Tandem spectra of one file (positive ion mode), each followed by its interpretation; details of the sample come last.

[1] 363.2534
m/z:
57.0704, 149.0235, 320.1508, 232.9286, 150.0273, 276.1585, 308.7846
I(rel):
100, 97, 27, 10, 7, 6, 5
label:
C4H9+, C8H5O3+, -, -, -, -, -
Call: Ion C22H35O4+, likely [M+H]+ of C22H34O4; structure open. Class: Benzene and substituted derivatives. Estimated probability 0.98. Elutes at 1.1 min.
Structure candidates for C22H34O4 [M+H]+, most likely first: Diisoheptyl phthalate, CC(C)CCCCOC(=O)c1ccccc1C(=O)OCCCCC(C)C (0.24); Diheptyl phthalate, CCCCCCCOC(=O)c1ccccc1C(=O)OCCCCCCC (0.23); none of these (0.53)

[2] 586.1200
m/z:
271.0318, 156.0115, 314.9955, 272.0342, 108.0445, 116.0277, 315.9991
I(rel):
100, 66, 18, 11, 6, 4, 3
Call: No confident match or formula. Elutes at 2.2 min.

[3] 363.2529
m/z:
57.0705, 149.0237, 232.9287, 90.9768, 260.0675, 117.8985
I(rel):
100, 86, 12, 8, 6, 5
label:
C4H9+, C8H5O3+, -, -, -, -
Call: Ion C22H35O4+, likely [M+H]+ of C22H34O4; structure open. Class: Benzene and substituted derivatives. Estimated probability 1.00. Elutes at 0.6 min.
Structure candidates for C22H34O4 [M+H]+, most likely first: Diisoheptyl phthalate, CC(C)CCCCOC(=O)c1ccccc1C(=O)OCCCCC(C)C (0.24); Diheptyl phthalate, CCCCCCCOC(=O)c1ccccc1C(=O)OCCCCCCC (0.23); none of these (0.53)

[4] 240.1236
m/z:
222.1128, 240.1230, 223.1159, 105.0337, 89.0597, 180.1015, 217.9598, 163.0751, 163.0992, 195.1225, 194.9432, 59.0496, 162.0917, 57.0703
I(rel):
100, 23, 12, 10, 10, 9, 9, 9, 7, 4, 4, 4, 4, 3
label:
C12H16NO3+, C12H18NO4+ precursor, -, C7H5O+, C4H9O2+, C10H14NO2+, -, C10H11O2+, -, -, -, -, -, -
Call: Ion C12H18NO4+, likely [M+H]+ of C12H17NO4; structure open. Estimated probability 0.94. Elutes at 1.5 min.

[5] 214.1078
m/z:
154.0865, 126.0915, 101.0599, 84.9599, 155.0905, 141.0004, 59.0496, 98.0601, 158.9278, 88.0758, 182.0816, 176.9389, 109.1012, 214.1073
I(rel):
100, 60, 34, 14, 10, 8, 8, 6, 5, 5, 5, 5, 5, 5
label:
C8H12NO2+, C7H12NO+, C5H9O2+, -, -, -, C3H7O+, C5H8NO+, -, C4H10NO+, C9H12NO3+, -, C8H13+, C10H16NO4+ precursor
Call: Ion C10H16NO4+, likely [M+H]+ of C10H15NO4; structure open. Estimated probability 0.91. Elutes at 1.7 min.

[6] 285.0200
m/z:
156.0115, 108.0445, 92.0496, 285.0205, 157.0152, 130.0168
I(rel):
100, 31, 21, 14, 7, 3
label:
C6H6NO2S+, C6H6NO+, C6H6N+, C10H10ClN4O2S+ precursor, -, C4H5ClN3+
Call: [M+H]+ of Sulfachloropyridazine (C10H9ClN4O2S); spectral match. Nc1ccc(S(=O)(=O)Nc2ccc(Cl)nn2)cc1 Alternative with the same formula: Sulfaclozine (Nc1ccc(S(=O)(=O)Nc2cncc(Cl)n2)cc1). Elutes at 2.4 min.

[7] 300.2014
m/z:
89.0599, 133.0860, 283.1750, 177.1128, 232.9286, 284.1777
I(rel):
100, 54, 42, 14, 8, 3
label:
C4H9O2+ from *CCOCCO, C6H13O3+ from *CCOCCOCCO, C12H27O7+, -, -, -
Call: C12H26O7, seen as [M+NH4]+; assigned to Hexaethylene glycol, OCCOCCOCCOCCOCCOCCO. Class: Organooxygen compounds. Estimated probability 0.94. Elutes at 1.7 min.
Structure candidates for C12H26O7 [M+NH4]+, most likely first: Hexaethylene glycol, OCCOCCOCCOCCOCCOCCO (0.94); none of these (0.06)

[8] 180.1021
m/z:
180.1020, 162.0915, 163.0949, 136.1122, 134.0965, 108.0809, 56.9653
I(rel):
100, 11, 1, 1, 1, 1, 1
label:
C10H14NO2+ precursor, C10H12NO+, -, C9H14N+, C9H12N+, C7H10N+, -
Call: Ion C10H14NO2+, likely [M+H]+ of C10H13NO2; structure open. Estimated probability 0.97. Elutes at 2.3 min.

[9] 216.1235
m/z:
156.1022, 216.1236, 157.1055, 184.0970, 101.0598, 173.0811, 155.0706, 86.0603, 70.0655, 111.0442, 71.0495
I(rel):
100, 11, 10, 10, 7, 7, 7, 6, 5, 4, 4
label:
C8H14NO2+, C10H18NO4+ precursor, -, C9H14NO3+, C5H9O2+, C8H13O4+, C8H11O3+, C4H8NO+, C4H8N+, C6H7O2+, C4H7O+
Call: Ion C10H18NO4+, likely [M+H]+ of C10H17NO4; structure open. Estimated probability 0.94. Elutes at 1.9 min.

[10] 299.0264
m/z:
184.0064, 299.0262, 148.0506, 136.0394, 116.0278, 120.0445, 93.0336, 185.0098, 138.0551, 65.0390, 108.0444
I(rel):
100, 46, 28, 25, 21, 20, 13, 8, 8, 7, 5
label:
C7H6NO3S+, C10H11N4O3S2+ precursor, C7H6N3O+, C7H6NO2+, C3H6N3S+, C7H6NO+, C6H5O+, -, C7H8NO2+, C5H5+, C6H6NO+
Call: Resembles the [M+H]+ spectrum of sulfamethizole (Cc1nnc(NS(=O)(=O)c2ccc(N)cc2)s1, m/z 271.0318); the precursor differs by +CO. (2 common, 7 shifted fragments) Formula C10H10N4O3S2, [M+H]+. Treat the relationship as a lead only. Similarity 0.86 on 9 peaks. Elutes at 2.3 min.

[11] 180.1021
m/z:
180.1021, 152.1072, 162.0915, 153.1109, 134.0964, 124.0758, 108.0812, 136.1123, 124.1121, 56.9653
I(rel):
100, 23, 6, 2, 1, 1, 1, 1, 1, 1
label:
C10H14NO2+ precursor, C9H14NO+, C10H12NO+, -, C9H12N+, C7H10NO+, C7H10N+, C9H14N+, -, -
Call: The ion is C10H14NO2+. Estimated probability 1.00. Elutes at 1.8 min.

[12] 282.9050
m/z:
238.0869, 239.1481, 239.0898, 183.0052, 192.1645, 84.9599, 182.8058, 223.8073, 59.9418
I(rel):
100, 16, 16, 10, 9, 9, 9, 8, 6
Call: No annotation. Elutes at 1.4 min.

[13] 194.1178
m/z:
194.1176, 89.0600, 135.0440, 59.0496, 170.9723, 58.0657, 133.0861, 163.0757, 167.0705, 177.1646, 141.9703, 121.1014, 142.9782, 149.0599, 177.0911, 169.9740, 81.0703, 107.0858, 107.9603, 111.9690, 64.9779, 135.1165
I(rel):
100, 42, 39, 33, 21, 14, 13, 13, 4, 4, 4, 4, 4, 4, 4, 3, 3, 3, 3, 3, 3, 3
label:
C11H16NO2+ precursor, -, C8H7O2+, C3H7O+, -, C3H8N+, -, C10H11O2+, -, -, -, C9H13+, -, C9H9O2+, C11H13O2+, -, C6H9+, C8H11+, -, -, -, C10H15+
Call: Ion C11H16NO2+, likely [M+H]+ of C11H15NO2; structure open. Estimated probability 0.98. Elutes at 1.8 min.
Structure candidates for C11H15NO2 [M+H]+, most likely first: CNC(C)Cc1cccc(C(=O)O)c1 (in silico) (0.15); none of these (0.85)

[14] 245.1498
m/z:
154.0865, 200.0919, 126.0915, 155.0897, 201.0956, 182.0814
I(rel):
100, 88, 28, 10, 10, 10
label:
C8H12NO2+, C9H14NO4+, C7H12NO+, -, -, C9H12NO3+
Call: The ion is C11H21N2O4+. Estimated probability 0.99. Elutes at 0.7 min.

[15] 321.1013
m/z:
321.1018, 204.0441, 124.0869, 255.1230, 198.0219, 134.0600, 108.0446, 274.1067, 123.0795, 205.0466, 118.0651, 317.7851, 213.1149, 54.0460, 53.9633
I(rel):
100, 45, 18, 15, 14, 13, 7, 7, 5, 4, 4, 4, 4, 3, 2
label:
C14H17N4O3S+ precursor, C6H10N3O3S+, C6H10N3+, C14H15N4O+, C8H8NO3S+, C8H8NO+, -, -, -, -, C8H8N+, -, -, -, -
Call: Formula C14H16N4O3S, ion [M+H]+. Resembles N4-Acetylsulfamethazine (c1cc(N=C(C)O)ccc1S(=O)(=O)Nc1nc(C)cc(C)n1) but not peak for peak; possibly an isomer. Class: Benzene and substituted derivatives. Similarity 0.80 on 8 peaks. Elutes at 2.3 min.

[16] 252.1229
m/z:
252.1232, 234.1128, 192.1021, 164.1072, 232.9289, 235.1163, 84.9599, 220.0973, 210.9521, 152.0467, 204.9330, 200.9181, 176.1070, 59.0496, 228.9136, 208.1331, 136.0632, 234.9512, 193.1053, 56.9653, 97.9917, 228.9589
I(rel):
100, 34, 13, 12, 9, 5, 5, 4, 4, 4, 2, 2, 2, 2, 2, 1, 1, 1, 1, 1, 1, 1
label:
C13H18NO4+ precursor, C13H16NO3+, C11H14NO2+, C10H14NO+, -, -, -, C12H14NO3+, -, C8H8O3+•, -, -, C11H14NO+, C3H7O+, -, -, -, -, -, -, -, -
Call: Ion C13H18NO4+, likely [M+H]+ of C13H17NO4; structure open. Estimated probability 0.92. Elutes at 0.4 min.
Structure candidates for C13H17NO4 [M+H]+, most likely first: methyl 2-hydroxy-2-(3-morpholin-4-ylphenyl)acetate, COC(=O)C(O)c1cccc(N2CCOCC2)c1 (0.05); methyl 2-hydroxy-2-(2-morpholin-4-ylphenyl)acetate, COC(=O)C(O)c1ccccc1N1CCOCC1 (0.05); none of these (0.90)

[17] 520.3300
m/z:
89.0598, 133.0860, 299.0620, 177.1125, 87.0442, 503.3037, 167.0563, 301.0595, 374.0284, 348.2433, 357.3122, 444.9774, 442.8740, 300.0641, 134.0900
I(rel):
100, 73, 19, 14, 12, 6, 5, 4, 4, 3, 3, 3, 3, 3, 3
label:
C4H9O2+, C6H13O3+, -, C8H17O4+, C4H7O2+, C22H47O12+, -, -, -, -, -, -, -, -, -
Call: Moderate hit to undecaethylene glycol, OCCOCCOCCOCCOCCOCCOCCOCCOCCOCCOCCO; C22H46O12 as [M+NH4]+. The formula is firmer than the structure. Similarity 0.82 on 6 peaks. Elutes at 2.4 min.

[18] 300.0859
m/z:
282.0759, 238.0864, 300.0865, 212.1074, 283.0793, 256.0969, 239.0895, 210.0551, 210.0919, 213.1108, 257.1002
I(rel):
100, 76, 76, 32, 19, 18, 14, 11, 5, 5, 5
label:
C16H12NO4+, C15H12NO2+, C16H14NO5+ precursor, C14H14NO+, -, C15H14NO3+, -, C13H8NO2+, C14H12NO+, -, -
Call: Ion C16H14NO5+, likely [M+H]+ of C16H13NO5; structure open. Estimated probability 0.91. Elutes at 1.0 min.

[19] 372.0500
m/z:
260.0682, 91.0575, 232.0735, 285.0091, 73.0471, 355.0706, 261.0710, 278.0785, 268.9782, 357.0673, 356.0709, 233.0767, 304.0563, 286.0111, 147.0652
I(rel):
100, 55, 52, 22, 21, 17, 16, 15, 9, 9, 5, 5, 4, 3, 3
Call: Unknown. Elutes at 0.7 min.

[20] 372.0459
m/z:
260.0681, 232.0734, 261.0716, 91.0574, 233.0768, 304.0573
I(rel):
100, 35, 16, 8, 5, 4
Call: Unassigned. Elutes at 0.6 min.

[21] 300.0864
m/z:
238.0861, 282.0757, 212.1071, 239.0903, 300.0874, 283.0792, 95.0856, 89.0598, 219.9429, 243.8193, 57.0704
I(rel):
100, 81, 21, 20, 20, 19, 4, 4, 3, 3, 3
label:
C15H12NO2+, C16H12NO4+, C14H14NO+, -, C16H14NO5+ precursor, -, -, -, -, -, -
Call: Ion C16H14NO5+, likely [M+H]+ of C16H13NO5; structure open. Estimated probability 0.90. Elutes at 1.4 min.

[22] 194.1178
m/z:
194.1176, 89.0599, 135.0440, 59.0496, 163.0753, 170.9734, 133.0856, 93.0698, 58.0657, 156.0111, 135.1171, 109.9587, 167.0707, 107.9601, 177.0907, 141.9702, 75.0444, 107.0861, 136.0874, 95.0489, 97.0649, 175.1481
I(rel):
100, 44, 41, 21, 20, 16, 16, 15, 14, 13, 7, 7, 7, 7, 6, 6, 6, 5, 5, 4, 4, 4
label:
C11H16NO2+ precursor, -, C8H7O2+, C3H7O+, C10H11O2+, -, -, C7H9+, C3H8N+, -, C10H15+, -, -, -, C11H13O2+, -, C3H7O2+, C8H11+, C9H12O+•, C6H7O+, C6H9O+, -
Call: Ion C11H16NO2+, likely [M+H]+ of C11H15NO2; structure open. Estimated probability 0.98. Elutes at 2.4 min.
Structure candidates for C11H15NO2 [M+H]+, most likely first: CNC(C)Cc1cccc(C(=O)O)c1 (in silico) (0.15); 1,3-Benzodioxolylbutanamine, CCC(N)Cc1ccc2c(c1)OCO2 (0.03); none of these (0.82)

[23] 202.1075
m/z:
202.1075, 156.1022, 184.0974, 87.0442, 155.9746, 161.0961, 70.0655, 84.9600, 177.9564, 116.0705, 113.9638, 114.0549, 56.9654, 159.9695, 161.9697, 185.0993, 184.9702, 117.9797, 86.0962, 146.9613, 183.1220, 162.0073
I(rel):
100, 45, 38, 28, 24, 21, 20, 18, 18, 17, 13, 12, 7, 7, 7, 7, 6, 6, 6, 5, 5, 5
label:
C9H16NO4+ precursor, C8H14NO2+, C9H14NO3+, C4H7O2+, -, -, C4H8N+, -, -, C5H10NO2+, -, C5H8NO2+, -, -, -, -, -, -, C5H12N+, -, -, -
Call: Ion C9H16NO4+, likely [M+H]+ of C9H15NO4; structure open. Estimated probability 0.96. Elutes at 0.3 min.

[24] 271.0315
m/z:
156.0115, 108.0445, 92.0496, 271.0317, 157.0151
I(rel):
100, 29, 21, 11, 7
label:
C6H6NO2S+ from *S(=O)(=O)c1ccc(N)cc1, C6H6NO+, C6H6N+ from *c1ccc(N)cc1, C9H11N4O2S2+ precursor, -
Call: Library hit: sulfamethizole; C9H10N4O2S2; [M+H]+; Cc1nnc(NS(=O)(=O)c2ccc(N)cc2)s1. Class: Benzenoids > Benzene and substituted derivatives. Elutes at 2.1 min.

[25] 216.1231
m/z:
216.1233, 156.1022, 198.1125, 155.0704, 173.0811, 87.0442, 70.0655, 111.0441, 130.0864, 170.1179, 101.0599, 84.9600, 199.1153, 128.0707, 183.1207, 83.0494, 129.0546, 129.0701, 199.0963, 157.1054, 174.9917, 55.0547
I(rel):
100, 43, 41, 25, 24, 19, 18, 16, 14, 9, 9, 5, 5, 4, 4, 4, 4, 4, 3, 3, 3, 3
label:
C10H18NO4+ precursor, C8H14NO2+, C10H16NO3+, C8H11O3+, C8H13O4+, C4H7O2+, C4H8N+, C6H7O2+, C6H12NO2+, C9H16NO2+, C5H9O2+, -, -, C6H10NO2+, -, C5H7O+, C6H9O3+, -, C10H15O4+, -, -, C4H7+
Call: Ion C10H18NO4+, likely [M+H]+ of C10H17NO4; structure open. Estimated probability 0.90. Elutes at 0.4 min.

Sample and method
Mass spectrometer: Q Exactive
This injection: material: sulfa drug standard mix (sulfamethazine, sulfamethizole, sulfachloropyridazine, amitriptyline, coumarin 314); run type: standard
Title: ONR RatStudy
Keywords: Sleep Deprivation
MassIVE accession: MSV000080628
